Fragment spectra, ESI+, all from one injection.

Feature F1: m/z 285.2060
81.0700 139 C6H9+
93.0699 178 C7H9+
95.0856 167 C7H11+
107.0856 135 C8H11+
119.0856 168 C9H11+
121.1012 178 C9H13+
133.1012 301 C10H13+
189.1638 494 C14H21+ (C2H8O4 lost)
199.1481 132 C15H19+ (CH10O4 lost)
207.1744 249 C14H23O+ (C2H6O3 lost)
217.1589 143 C15H21O+ (CH8O3 lost)
235.1694 519 C15H23O2+ (CH6O2 lost)
253.1801 211 C15H25O3+ (CH4O lost)
271.1905 999 C15H27O4+ (CH2 lost)
What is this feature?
Composition C16H29O4+; not identified further. Observed at 10.3 min.

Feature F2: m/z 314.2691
85.0649 139 C5H9O+
91.0543 257 C7H7+
92.0576 137
95.0856 162 C7H11+
121.1012 125 C9H13+
130.1591 289 C8H20N+
161.1326 146 C12H17+
177.1639 163
233.2266 183 C17H29+ (CH7NO3 lost)
261.2216 193 C18H29O+ (2 H2O + NH3 lost)
264.2045 193
279.2321 999 C18H31O2+ (H2O + NH3 lost)
282.2427 487 C17H32NO2+ (CH4O lost)
297.2423 205 C18H33O3+ (NH3 lost)
Best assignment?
Composition C18H36NO3+; not identified further. Observed at 10.6 min.

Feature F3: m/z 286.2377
111.0805 45 C7H11O+
167.1433 46 C11H19O+
195.1380 118
223.2058 354 C15H27O+ (CH5NO2 lost)
251.2007 999 C16H27O2+ (H2O + NH3 lost)
269.2114 58 C16H29O3+ (NH3 lost)
Which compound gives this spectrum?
Composition C16H32NO3+; not identified further. Observed at 10.4 min.

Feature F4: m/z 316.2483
81.0701 61 C6H9+
93.0700 53 C7H9+
95.0492 89 C6H7O+
95.0856 70 C7H11+
107.0856 58 C8H11+
109.1012 46 C8H13+
121.1012 49 C9H13+
203.1795 54 C15H23+
207.1744 46 C14H23O+
231.1747 46 C16H23O+ (CH11NO3 lost)
239.2007 147 C15H27O2+ (C2H7NO2 lost)
249.1850 577 C16H25O2+ (CH9NO2 lost)
267.1956 999 C16H27O3+ (CH7NO lost)
281.2114 92 C17H29O3+ (H2O + NH3 lost)
Best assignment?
Composition C17H34NO4+; not identified further. Observed at 10.2 min.

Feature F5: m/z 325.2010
111.0440 48 C6H7O2+
153.0546 82 C8H9O3+
181.0495 52 C9H9O4+
191.1066 53 C12H15O2+
209.1172 999 C12H17O3+
237.1122 946 C13H17O4+ (C5H12O lost)
269.1383 187 C14H21O5+ (C4H8 lost)
293.1748 80 C17H25O4+ (CH4O lost)
325.2011 46 C18H29O5+ precursor
Identity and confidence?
Best ion formula, uncertain: C18H29O5+. Observed at 10.2 min.

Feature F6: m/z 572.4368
85.1013 216 C6H13+
87.0442 67 C4H7O2+
89.0598 999 C4H9O2+
117.0911 85 C6H13O2+
133.0860 541 C6H13O3+
177.1123 158 C8H17O4+
229.2165 63 C14H29O2+
273.2426 48 C16H33O3+
555.4105 60 C28H59O10+ (NH3 lost)
Identity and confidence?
Level 3: related to the [M+NH4]+ ion of Polidocanol, CCCCCCCCCCCCOCCOCCOCCOCCOCCOCCOCCOCCOCCO, with -C2H4 (-28.0313 Da). Formula C28H58O10, [M+NH4]+. Reads as C2H4 fewer (chain two carbons shorter). The link is tentative. Observed at 10.4 min.

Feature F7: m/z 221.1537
95.0856 98 C7H11+
107.0856 148 C8H11+
109.1014 107 C8H13+
119.0857 124 C9H11+
133.1012 119 C10H13+ (C4H8O2 lost)
147.1170 112 C11H15+ (C3H6O2 lost)
153.0912 194 C9H13O2+ (C5H8 lost)
161.0963 95 C11H13O+ (C3H8O lost)
161.1328 99 C12H17+ (C2H4O2 lost)
165.0912 265 C10H13O2+ (C4H8 lost)
179.1433 84 C12H19O+ (C2H2O lost)
193.1589 275 C13H21O+ (CO lost)
203.1432 114 C14H19O+ (H2O lost)
221.1538 999 C14H21O2+ precursor
Identity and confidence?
Composition C14H21O2+; not identified further. Observed at 10.6 min.

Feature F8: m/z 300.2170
95.0856 173 C7H11+
109.1013 244 C8H13+
123.1168 140 C9H15+
163.1482 157 C12H19+
165.1639 137 C12H21+
181.0860 129
205.1589 169 C14H21O+ (C2H9NO3 lost)
209.1536 112 C13H21O2+ (C3H9NO2 lost)
233.1537 178 C15H21O2+ (CH9NO2 lost)
250.1885 158
251.1643 117 C15H23O3+ (CH7NO lost)
265.1809 108 C16H25O3+ (H2O + NH3 lost)
265.2166 418
283.1909 999 C16H27O4+ (NH3 lost)
Annotation?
Likely formula C16H26O4 ([M+NH4]+, ion C16H30NO4+). Observed at 10.2 min.

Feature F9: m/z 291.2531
85.1013 251 C6H13+
89.0598 999
107.0703 45 C4H11O3+
133.0860 204
151.0966 304 C6H15O4+
Best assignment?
Composition C16H35O4+; not identified further. Class: Organooxygen compounds. Observed at 10.5 min.

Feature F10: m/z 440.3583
85.1013 220 C6H13+
89.0598 999 C4H9O2+
109.1013 49 C8H13+
133.0860 525 C6H13O3+
177.1124 148 C8H17O4+
229.2164 86 C14H29O2+
283.1753 175 C12H27O7+
423.3320 205 C22H47O7+ (NH3 lost)
What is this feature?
Likely formula C22H46O7 ([M+NH4]+, ion C22H50NO7+). Class: Organooxygen compounds. Observed at 10.4 min.
Candidates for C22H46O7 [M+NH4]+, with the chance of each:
  CCCCCCCCCCOCCOCCOCCOCCOCCOCCO (44%)
  CC(C)CCCCCCCOCCOCCOCCOCCOCCOCCO (5%)
  something else (51%)

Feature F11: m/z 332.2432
81.0701 97 C6H9+
91.0543 331 C7H7+
95.0856 135 C7H11+
111.0441 130 C6H7O2+
121.1012 92 C9H13+
195.1744 260 C13H23O+
205.1589 91 C14H21O+
223.1694 250 C14H23O2+
233.1539 102 C15H21O2+ (C2H13NO3 lost)
240.2687 207
250.1886 94
251.1643 500 C15H23O3+ (C2H11NO2 lost)
269.1749 999 C15H25O4+ (C2H9NO lost)
283.1912 238 C16H27O4+ (CH7NO lost)
Annotation?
Composition C17H34NO5+; not identified further. Observed at 10.4 min.

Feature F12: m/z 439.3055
81.0700 169 C6H9+
83.0492 96 C5H7O+
93.0699 147 C7H9+
95.0491 500 C6H7O+
107.0855 105 C8H11+
109.0648 177 C7H9O+
109.1012 999 C8H13+
123.1167 103 C9H15+
135.1167 97 C10H15+
137.0597 263 C8H9O2+
141.0909 146 C8H13O2+
159.1168 147 C12H15+
169.0859 373 C9H13O3+
193.1586 160 C13H21O+
What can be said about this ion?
Composition C25H43O6+; not identified further. Observed at 10.4 min.

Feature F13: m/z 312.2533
81.0701 290 C6H9+
95.0857 393 C7H11+
98.9842 291
107.0856 247 C8H11+
109.1014 379 C8H13+
121.1012 217 C9H13+
128.1434 194 C8H18N+
135.0442 203 C8H7O2+
154.1227 594 C9H16NO+
186.1490 999 C10H20NO2+
235.1694 194 C15H23O2+ (C3H11NO lost)
277.2166 623 C18H29O2+ (H2O + NH3 lost)
280.2303 319
295.2271 261 C18H31O3+ (NH3 lost)
Identity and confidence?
Composition C18H34NO3+; not identified further. Observed at 10.4 min.

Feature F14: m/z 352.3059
85.1013 205 C6H13+
89.0598 999
107.0703 58 C4H11O3+
133.0860 428
151.0967 64 C6H15O4+
177.1123 103
195.1228 440 C8H19O5+
229.2163 45
335.2795 425 C18H39O5+ (NH3 lost)
Which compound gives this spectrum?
Likely formula C18H38O5 ([M+NH4]+, ion C18H42NO5+). Class: Organooxygen compounds. Observed at 10.5 min.
Candidates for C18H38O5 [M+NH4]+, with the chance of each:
  2-[2-[2-(2-decoxyethoxy)ethoxy]ethoxy]ethanol, CCCCCCCCCCOCCOCCOCCOCCO (37%)
  2-[2-[2-[2-(8-methylnonoxy)ethoxy]ethoxy]ethoxy]ethanol, CC(C)CCCCCCCOCCOCCOCCOCCO (5%)
  something else (58%)

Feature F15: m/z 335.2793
81.0701 199 C6H9+
85.1013 242 C6H13+
89.0598 999
93.0700 284 C7H9+
95.0856 189 C7H11+
111.0441 259 C6H7O2+
121.1013 163 C9H13+
123.0805 170 C8H11O+
133.0860 415
145.1013 190 C11H13+
195.1227 247 C8H19O5+
261.1852 573
303.1960 189
317.2117 170
Identity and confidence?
Likely formula C18H38O5 ([M+H]+, ion C18H39O5+). Class: Organooxygen compounds. Observed at 10.5 min.
Candidates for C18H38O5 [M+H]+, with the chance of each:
  2-[2-[2-(2-decoxyethoxy)ethoxy]ethoxy]ethanol, CCCCCCCCCCOCCOCCOCCOCCO (20%)
  something else (80%)

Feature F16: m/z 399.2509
81.0701 52
83.0857 260 C6H11+
95.0856 53
98.9842 166 H4O4P+
101.0962 251 C6H13O+
109.1014 44
121.1012 41
124.9999 60 C2H6O4P+
143.0105 169 C2H8O5P+
199.0731 999 C6H16O5P+
299.1621 374 C12H28O6P+
317.2112 51
331.2632 50
399.2552 70 C18H40O7P+ precursor
What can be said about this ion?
Tentative: Tri(butoxyethyl)phosphate (C18H39O7P, [M+H]+), CCCCOCCOP(=O)(OCCOCCCC)OCCOCCCC, or a close isomer. Belongs to Organic acids and derivatives > Organic phosphoric acids and derivatives. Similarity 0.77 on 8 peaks. Observed at 10.6 min.

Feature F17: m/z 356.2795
89.0598 229
93.0700 78 C7H9+
121.0649 609 C8H9O+
133.0860 160
139.0754 65 C8H11O2+
165.0912 482 C10H13O2+
209.1174 43
227.1280 999 C12H19O4+
Annotation?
Composition C20H38NO4+; not identified further. Class: Benzene and substituted derivatives. Observed at 10.5 min.

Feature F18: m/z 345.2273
83.0493 171 C5H7O+
97.0649 119 C6H9O+
101.0598 220 C5H9O2+
107.0856 60 C8H11+
111.0441 999 C6H7O2+
115.0755 442 C6H11O2+
129.0547 380 C6H9O3+
135.1169 217 C10H15+
143.0704 383 C7H11O3+
147.0653 82 C6H11O4+
153.1275 337 C10H17O+
161.0810 260 C7H13O4+
185.1537 130 C11H21O2+
281.1751 86 C16H25O4+ (C2H8O2 lost)
What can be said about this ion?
Likely formula C18H32O6 ([M+H]+, ion C18H33O6+). Class: Fatty Acyls. Observed at 10.5 min.

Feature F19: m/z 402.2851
81.0701 264 C6H9+
95.0856 407 C7H11+
107.0856 201 C8H11+
109.1013 284 C8H13+
121.1013 191 C9H13+
123.0806 186 C8H11O+
123.1168 183 C9H15+
261.1855 248
275.2011 286 C18H27O2+
293.2115 262 C18H29O3+
303.1957 999 C19H27O3+ (C2H13NO3 lost)
321.2062 211 C19H29O4+ (C2H11NO2 lost)
335.2216 561 C20H31O4+ (CH9NO2 lost)
335.2563 204
Which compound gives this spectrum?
Likely formula C21H36O6 ([M+NH4]+, ion C21H40NO6+). Observed at 10.5 min.

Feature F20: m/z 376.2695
81.0701 548 C6H9+
93.0700 999 C7H9+
95.0856 695 C7H11+
107.0856 643 C8H11+
109.1013 588 C8H13+
111.0441 758 C6H7O2+
119.0855 480 C9H11+
121.1013 591 C9H13+
133.1013 463 C10H13+
135.1169 756 C10H15+
143.0705 472 C7H11O3+
149.1328 391 C11H17+
249.1853 806 C16H25O2+
277.1802 497 C17H25O3+ (C2H13NO3 lost)
What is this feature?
Composition C19H38NO6+; not identified further. Observed at 10.3 min.

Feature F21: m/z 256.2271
81.0701 734 C6H9+
83.0857 518 C6H11+
95.0856 999 C7H11+
97.1013 708 C7H13+
109.1013 570 C8H13+
111.1169 297 C8H15+
121.1012 503 C9H13+
123.1168 323 C9H15+
133.1013 282 C10H13+
139.1118 225 C9H15O+
147.1169 303
203.1796 738 C15H23+ (2 H2O + NH3 lost)
221.1902 465 C15H25O+ (H2O + NH3 lost)
256.2277 324 C15H30NO2+ precursor
Annotation?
Composition C15H30NO2+; not identified further. Observed at 10.2 min.

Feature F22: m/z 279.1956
95.0856 131 C7H11+
107.0856 124 C8H11+
109.1012 112 C8H13+
119.0856 98 C9H11+
145.1012 187 C11H13+
159.1169 206 C12H15+
187.1118 99
189.1275 121 C13H17O+ (C4H10O2 lost)
201.1638 219 C15H21+ (C2H6O3 lost)
211.1482 97 C16H19+ (CH8O3 lost)
219.1745 746 C15H23O+ (C2H4O2 lost)
229.1588 364 C16H21O+ (CH6O2 lost)
247.1694 999 C16H23O2+ (CH4O lost)
279.1960 250 C17H27O3+ precursor
What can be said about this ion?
Composition C17H27O3+; not identified further. Observed at 10.4 min.

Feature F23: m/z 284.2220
137.1326 131 C10H17+
139.1118 70 C9H15O+
165.1275 570 C11H17O+
167.1068 258 C10H15O2+
249.1851 104 C16H25O2+ (H2O + NH3 lost)
267.1957 999 C16H27O3+ (NH3 lost)
Annotation?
Composition C16H30NO3+; not identified further. Observed at 10.4 min.

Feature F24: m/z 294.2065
161.0962 322 C11H13O+
165.0548 177 C9H9O3+
175.1119 90 C12H15O+
179.1067 79 C11H15O2+
203.1068 420
221.1174 999 C13H17O3+ (C4H11N lost)
Best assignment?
Composition C17H28NO3+; not identified further. Observed at 10.5 min.

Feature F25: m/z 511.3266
81.0700 168 C6H9+
83.0492 110 C5H7O+
93.0699 126 C7H9+
95.0491 234 C6H7O+
107.0855 175 C8H11+
109.0648 133 C7H9O+
109.1011 999 C8H13+
121.1011 96 C9H13+
123.1167 113 C9H15+
137.0596 117 C8H9O2+
141.0909 112 C8H13O2+
159.1168 109 C12H15+
169.0862 136 C9H13O3+
193.1586 145 C13H21O+
Which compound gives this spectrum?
Likely formula C28H46O8 ([M+H]+, ion C28H47O8+). Observed at 10.3 min.

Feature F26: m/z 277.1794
119.0855 111 C9H11+
143.0856 154 C11H11+
145.1012 115 C11H13+
147.0475 191
157.1013 217 C12H13+
161.0962 223 C11H13O+
165.0581 201
171.1169 165 C13H15+
189.0909 219 C12H13O2+ (C5H12O lost)
199.1481 579 C15H19+ (C2H6O3 lost)
217.1589 226 C15H21O+ (C2H4O2 lost)
227.1432 92 C16H19O+ (CH6O2 lost)
245.1537 999 C16H21O2+ (CH4O lost)
277.1799 201 C17H25O3+ precursor
Best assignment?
Composition C17H25O3+; not identified further. Observed at 10.2 min.

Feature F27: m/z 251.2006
81.0701 104 C6H9+
95.0856 135 C7H11+
107.0855 103 C8H11+
109.0648 114 C7H9O+
121.1012 103 C9H13+
131.0855 100 C10H11+
145.1013 110
149.0235 270
159.1170 126
177.1275 101 C12H17O+ (C4H10O lost)
187.1482 276 C14H19+ (C2H8O2 lost)
195.1380 558 C12H19O2+ (C4H8 lost)
219.1743 222 C15H23O+ (CH4O lost)
251.2008 999 C16H27O2+ precursor
Which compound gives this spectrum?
Composition C16H27O2+; not identified further. Observed at 10.4 min.

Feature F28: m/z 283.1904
95.0856 906 C7H11+
107.0855 496 C8H11+
109.1012 999 C8H13+
121.1012 437 C9H13+
123.1168 695 C9H15+
135.0804 494 C9H11O+
135.1168 349 C10H15+
163.1482 629 C12H19+
165.1638 560 C12H21+
195.1016 371 C11H15O3+ (C5H12O lost)
205.1588 499 C14H21O+ (C2H6O3 lost)
209.1534 383 C13H21O2+ (C3H6O2 lost)
233.1537 485 C15H21O2+ (CH6O2 lost)
283.1913 774 C16H27O4+ precursor
Identity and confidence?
Composition C16H27O4+; not identified further. Observed at 10.2 min.

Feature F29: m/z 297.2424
81.0701 439 C6H9+
95.0856 603 C7H11+
107.0856 317 C8H11+
109.1012 999 C8H13+
121.1012 394 C9H13+
123.1168 370 C9H15+
137.0962 461 C9H13O+
149.1326 404 C11H17+
159.1169 358 C12H15+
183.1169 338
219.1745 343 C15H23O+ (C3H10O2 lost)
247.1695 400
265.1801 349
279.2319 954 C18H31O2+ (H2O lost)
What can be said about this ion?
Composition C18H33O3+; not identified further. Observed at 10.3 min.

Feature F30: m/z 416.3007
81.0701 456 C6H9+
95.0856 490 C7H11+
107.0856 424 C8H11+
109.1013 659 C8H13+
121.1013 333 C9H13+
123.1169 337 C9H15+
133.1013 913 C10H13+
151.1119 999 C10H15O+
183.1380 534 C11H19O2+
289.2162 428 C19H29O2+
317.2115 789 C20H29O3+ (C2H13NO3 lost)
331.2635 576
335.2220 627 C20H31O4+ (C2H11NO2 lost)
349.2372 532 C21H33O4+ (CH9NO2 lost)
Annotation?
Likely formula C22H38O6 ([M+NH4]+, ion C22H42NO6+). Observed at 10.6 min.

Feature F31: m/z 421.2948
81.0701 561 C6H9+
93.0700 339 C7H9+
95.0492 781 C6H7O+
95.0856 393 C7H11+
107.0856 401 C8H11+
109.0649 437 C7H9O+
109.1013 999 C8H13+
121.1012 360 C9H13+
123.1169 451 C9H15+
135.1168 326 C10H15+
145.1013 414 C11H13+
151.1119 471 C10H15O+
159.1170 416 C12H15+
193.1588 333 C13H21O+
Best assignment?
Composition C25H41O5+; not identified further. Class: Prenol lipids. Observed at 10.4 min.

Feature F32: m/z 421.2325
81.0702 21 C6H9+
93.0700 25 C7H9+
95.0857 30 C7H11+
107.0856 21 C8H11+
109.1013 27 C8H13+
121.0649 18 C8H9O+
121.1013 20 C9H13+
133.1013 18 C10H13+
135.0804 17 C9H11O+
146.9819 317 C2H5NaO4P+
203.0448 54 C6H13NaO4P+
221.0552 89 C6H15NaO5P+
321.1442 292 C12H27NaO6P+
421.2321 999 C18H39NaO7P+ precursor
Which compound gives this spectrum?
Likely formula C18H39O7P ([M+Na]+, ion C18H39NaO7P+). Class: Organic phosphoric acids and derivatives. Observed at 10.5 min.
Candidates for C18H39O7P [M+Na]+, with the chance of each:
  Tri(butoxyethyl)phosphate, CCCCOCCOP(=O)(OCCOCCCC)OCCOCCCC (16%)
  something else (84%)

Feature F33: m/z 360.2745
81.0700 307 C6H9+
95.0856 391 C7H11+
109.1012 257 C8H13+
121.1012 213 C9H13+
133.1012 175 C10H13+
135.1168 264 C10H15+
215.1796 505 C16H23+
233.1901 471 C16H25O+
235.2058 184 C16H27O+
261.1851 249 C17H25O2+ (C2H13NO3 lost)
265.2163 999 C17H29O2+ (C2H9NO3 lost)
279.1956 292 C17H27O3+ (C2H11NO2 lost)
297.2061 156 C17H29O4+ (C2H9NO lost)
311.2218 246 C18H31O4+ (CH7NO lost)
Best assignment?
Composition C19H38NO5+; not identified further. Observed at 10.6 min.

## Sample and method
MS platform: Q Exactive
Study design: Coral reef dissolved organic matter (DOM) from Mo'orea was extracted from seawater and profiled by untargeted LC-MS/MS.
Sample metadata: method: Q Exactive LC-MS/MS, PPL extract; run type: standard
Dataset: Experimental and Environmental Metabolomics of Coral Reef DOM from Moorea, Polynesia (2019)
